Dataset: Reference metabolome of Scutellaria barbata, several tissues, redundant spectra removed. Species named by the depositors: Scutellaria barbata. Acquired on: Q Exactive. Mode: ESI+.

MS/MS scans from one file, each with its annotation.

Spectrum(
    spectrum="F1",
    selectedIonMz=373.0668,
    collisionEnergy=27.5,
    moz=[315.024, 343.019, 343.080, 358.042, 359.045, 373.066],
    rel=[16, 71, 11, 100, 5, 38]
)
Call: Unknown.

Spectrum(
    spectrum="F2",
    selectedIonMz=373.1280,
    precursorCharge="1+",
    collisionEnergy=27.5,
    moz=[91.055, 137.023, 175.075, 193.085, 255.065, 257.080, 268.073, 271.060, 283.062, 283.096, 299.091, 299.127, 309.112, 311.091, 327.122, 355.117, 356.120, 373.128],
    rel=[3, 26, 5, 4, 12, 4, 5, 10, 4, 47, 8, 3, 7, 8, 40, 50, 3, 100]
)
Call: Likely formula C20H20O7 ([M+H]+, ion C20H21O7+). (p = 0.85).
Peak assignments: 373.128 C20H21O7+ (precursor); 355.117 C20H19O6+ (loss of H2O); 327.122 C19H19O5+ (loss of CH2O2); 311.091 C18H15O5+ (loss of C2H6O2); 309.112 C19H17O4+ (loss of CH2O2 + H2O); 299.091 C17H15O5+ (loss of C3H6O2); 283.096 C17H15O4+ (loss of C3H6O3); 271.060 C15H11O5+ (loss of C5H10O2); 255.065 C15H11O4+ (loss of C5H10O3); 193.085 C11H13O3+ (loss of C9H8O4); 175.075 C11H11O2+ (loss of C9H10O5); 137.023 C7H5O3+; 91.055 C7H7+

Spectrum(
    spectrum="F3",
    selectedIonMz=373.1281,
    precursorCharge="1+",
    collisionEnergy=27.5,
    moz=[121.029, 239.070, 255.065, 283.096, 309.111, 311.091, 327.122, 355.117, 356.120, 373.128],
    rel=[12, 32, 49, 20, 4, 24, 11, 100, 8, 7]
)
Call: Likely formula C20H20O7 ([M+H]+, ion C20H21O7+). (p = 0.96).
Peak assignments: 373.128 C20H21O7+ (precursor); 355.117 C20H19O6+ (loss of H2O); 327.122 C19H19O5+ (loss of CH2O2); 311.091 C18H15O5+ (loss of C2H6O2); 283.096 C17H15O4+ (loss of C3H6O3); 255.065 C15H11O4+ (loss of C5H10O3); 239.070 C15H11O3+ (loss of C5H10O4); 121.029 C7H5O2+

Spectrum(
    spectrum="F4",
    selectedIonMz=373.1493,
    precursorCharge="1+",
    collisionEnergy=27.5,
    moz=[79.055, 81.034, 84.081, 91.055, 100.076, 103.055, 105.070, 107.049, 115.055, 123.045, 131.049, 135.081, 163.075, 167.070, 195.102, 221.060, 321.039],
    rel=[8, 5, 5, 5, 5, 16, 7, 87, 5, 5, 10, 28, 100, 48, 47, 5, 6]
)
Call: Likely formula C17H24O9 ([M+H]+, ion C17H25O9+). (p = 0.75).
Peak assignments: 195.102 C11H15O3+ (loss of C6H10O6); 167.070 C9H11O3+; 163.075 C10H11O2+; 135.081 C9H11O+; 131.049 C9H7O+; 123.045 C7H7O2+; 115.055 C9H7+; 107.049 C7H7O+; 105.070 C8H9+; 103.055 C8H7+; 91.055 C7H7+; 81.034 C5H5O+; 79.055 C6H7+

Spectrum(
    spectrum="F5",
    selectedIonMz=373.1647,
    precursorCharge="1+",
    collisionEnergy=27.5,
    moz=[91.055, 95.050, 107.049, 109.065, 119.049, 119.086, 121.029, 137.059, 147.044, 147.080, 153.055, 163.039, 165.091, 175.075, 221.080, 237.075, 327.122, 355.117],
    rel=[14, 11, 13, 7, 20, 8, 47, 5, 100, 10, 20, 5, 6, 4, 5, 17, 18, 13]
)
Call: Best ion formula, uncertain: C21H25O6+. (p = 0.83).
Peak assignments: 327.122 C19H19O5+ (loss of C2H6O); 237.075 C12H13O5+ (loss of C9H12O); 221.080 C12H13O4+ (loss of C9H12O2); 175.075 C11H11O2+ (loss of C10H14O4); 165.091 C10H13O2+; 163.039 C9H7O3+; 153.055 C8H9O3+; 147.080 C10H11O+; 147.044 C9H7O2+; 137.059 C8H9O2+; 121.029 C7H5O2+; 119.086 C9H11+; 119.049 C8H7O+; 109.065 C7H9O+; 107.049 C7H7O+; 95.050 C6H7O+; 91.055 C7H7+

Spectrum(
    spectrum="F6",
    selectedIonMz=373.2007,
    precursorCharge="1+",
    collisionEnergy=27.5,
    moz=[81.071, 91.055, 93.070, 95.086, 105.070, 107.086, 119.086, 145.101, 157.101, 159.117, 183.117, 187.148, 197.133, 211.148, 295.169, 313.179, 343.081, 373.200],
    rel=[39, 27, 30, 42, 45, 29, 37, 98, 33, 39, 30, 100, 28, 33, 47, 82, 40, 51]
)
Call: The ion is C22H29O5+. (p = 1.00).
Peak assignments: 373.200 C22H29O5+ (precursor); 313.179 C20H25O3+ (loss of C2H4O2); 295.169 C20H23O2+ (loss of C2H6O3); 211.148 C16H19+ (loss of C6H10O5); 197.133 C15H17+ (loss of C7H12O5); 187.148 C14H19+ (loss of C8H10O5); 183.117 C14H15+ (loss of C8H14O5); 159.117 C12H15+; 157.101 C12H13+; 145.101 C11H13+; 119.086 C9H11+; 107.086 C8H11+; 105.070 C8H9+; 95.086 C7H11+; 93.070 C7H9+; 91.055 C7H7+; 81.071 C6H9+

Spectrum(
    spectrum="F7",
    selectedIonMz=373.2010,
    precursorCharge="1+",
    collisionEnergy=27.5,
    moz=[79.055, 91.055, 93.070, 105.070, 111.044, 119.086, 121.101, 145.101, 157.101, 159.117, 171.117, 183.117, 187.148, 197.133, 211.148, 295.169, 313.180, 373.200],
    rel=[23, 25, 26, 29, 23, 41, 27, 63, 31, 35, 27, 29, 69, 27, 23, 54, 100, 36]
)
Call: The ion is C22H29O5+. (p = 1.00).
Peak assignments: 373.200 C22H29O5+ (precursor); 313.180 C20H25O3+ (loss of C2H4O2); 295.169 C20H23O2+ (loss of C2H6O3); 211.148 C16H19+ (loss of C6H10O5); 197.133 C15H17+ (loss of C7H12O5); 187.148 C14H19+ (loss of C8H10O5); 183.117 C14H15+ (loss of C8H14O5); 171.117 C13H15+; 159.117 C12H15+; 157.101 C12H13+; 145.101 C11H13+; 121.101 C9H13+; 119.086 C9H11+; 111.044 C6H7O2+; 105.070 C8H9+; 93.070 C7H9+; 91.055 C7H7+; 79.055 C6H7+

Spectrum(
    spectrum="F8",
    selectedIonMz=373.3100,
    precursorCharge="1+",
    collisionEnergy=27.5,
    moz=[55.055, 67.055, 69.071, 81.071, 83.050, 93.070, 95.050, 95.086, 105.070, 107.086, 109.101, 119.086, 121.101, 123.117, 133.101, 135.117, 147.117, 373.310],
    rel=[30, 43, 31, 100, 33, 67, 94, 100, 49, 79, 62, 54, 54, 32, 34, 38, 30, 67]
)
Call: The ion is C25H41O2+. (p = 0.99).
Peak assignments: 373.310 C25H41O2+ (precursor); 147.117 C11H15+; 135.117 C10H15+; 133.101 C10H13+; 123.117 C9H15+; 121.101 C9H13+; 119.086 C9H11+; 109.101 C8H13+; 107.086 C8H11+; 105.070 C8H9+; 95.086 C7H11+; 95.050 C6H7O+; 93.070 C7H9+; 83.050 C5H7O+; 81.071 C6H9+; 69.071 C5H9+; 67.055 C5H7+; 55.055 C4H7+

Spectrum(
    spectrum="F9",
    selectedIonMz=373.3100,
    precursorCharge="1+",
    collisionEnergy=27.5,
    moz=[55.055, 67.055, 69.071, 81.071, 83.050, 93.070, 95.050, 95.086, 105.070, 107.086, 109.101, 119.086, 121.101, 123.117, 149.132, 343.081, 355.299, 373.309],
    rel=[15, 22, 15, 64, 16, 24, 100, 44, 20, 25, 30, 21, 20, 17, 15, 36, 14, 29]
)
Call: The ion is C25H41O2+. Likely class: Prenol lipids. (p = 0.99).
Peak assignments: 373.309 C25H41O2+ (precursor); 149.132 C11H17+; 123.117 C9H15+; 121.101 C9H13+; 119.086 C9H11+; 109.101 C8H13+; 107.086 C8H11+; 105.070 C8H9+; 95.086 C7H11+; 95.050 C6H7O+; 93.070 C7H9+; 83.050 C5H7O+; 81.071 C6H9+; 69.071 C5H9+; 67.055 C5H7+; 55.055 C4H7+

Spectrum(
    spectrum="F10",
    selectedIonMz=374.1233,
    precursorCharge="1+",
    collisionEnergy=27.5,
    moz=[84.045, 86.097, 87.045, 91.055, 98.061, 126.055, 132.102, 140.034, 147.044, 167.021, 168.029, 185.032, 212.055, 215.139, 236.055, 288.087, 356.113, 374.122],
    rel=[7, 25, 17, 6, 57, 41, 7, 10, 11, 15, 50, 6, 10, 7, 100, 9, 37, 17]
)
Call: Likely formula C19H19NO7 ([M+H]+, ion C19H20NO7+). (p = 0.74).
Peak assignments: 374.122 C19H20NO7+ (precursor); 356.113 C19H18NO6+ (loss of H2O); 288.087 C15H14NO5+ (loss of C4H6O2); 236.055 C11H10NO5+ (loss of C8H10O2); 212.055 C9H10NO5+ (loss of C10H10O2); 168.029 C7H6NO4+; 167.021 C7H5NO4+•; 147.044 C9H7O2+; 140.034 C6H6NO3+; 126.055 C6H8NO2+; 98.061 C5H8NO+; 91.055 C7H7+; 87.045 C4H7O2+; 86.097 C5H12N+; 84.045 C4H6NO+

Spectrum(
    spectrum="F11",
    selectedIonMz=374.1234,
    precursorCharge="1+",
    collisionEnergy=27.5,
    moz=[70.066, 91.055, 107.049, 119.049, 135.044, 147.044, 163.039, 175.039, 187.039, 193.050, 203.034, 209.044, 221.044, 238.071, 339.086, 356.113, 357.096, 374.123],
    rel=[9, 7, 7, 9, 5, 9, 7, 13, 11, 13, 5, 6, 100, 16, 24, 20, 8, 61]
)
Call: The ion is C19H20NO7+. (p = 1.00).
Peak assignments: 374.123 C19H20NO7+ (precursor); 356.113 C19H18NO6+ (loss of H2O); 339.086 C19H15O6+ (loss of H2O + NH3); 238.071 C11H12NO5+ (loss of C8H8O2); 221.044 C11H9O5+ (loss of C8H11NO2); 209.044 C10H9O5+ (loss of C9H11NO2); 203.034 C11H7O4+ (loss of C8H13NO3); 193.050 C10H9O4+ (loss of C9H11NO3); 187.039 C11H7O3+ (loss of C8H13NO4); 175.039 C10H7O3+ (loss of C9H13NO4); 163.039 C9H7O3+; 147.044 C9H7O2+; 135.044 C8H7O2+; 119.049 C8H7O+; 107.049 C7H7O+; 91.055 C7H7+; 70.066 C4H8N+

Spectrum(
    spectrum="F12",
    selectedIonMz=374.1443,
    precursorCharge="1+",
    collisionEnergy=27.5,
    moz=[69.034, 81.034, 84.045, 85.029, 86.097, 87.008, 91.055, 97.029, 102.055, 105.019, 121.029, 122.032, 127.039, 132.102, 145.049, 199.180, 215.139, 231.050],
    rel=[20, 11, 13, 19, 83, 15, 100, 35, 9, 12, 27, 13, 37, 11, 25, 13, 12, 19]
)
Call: The ion is C16H24NO9+. Likely class: Organooxygen compounds. (p = 1.00).
Peak assignments: 231.050 C9H11O7+ (loss of C7H13NO2); 145.049 C6H9O4+; 127.039 C6H7O3+; 121.029 C7H5O2+; 105.019 C3H5O4+; 97.029 C5H5O2+; 91.055 C7H7+; 87.008 C3H3O3+; 85.029 C4H5O2+; 81.034 C5H5O+; 69.034 C4H5O+
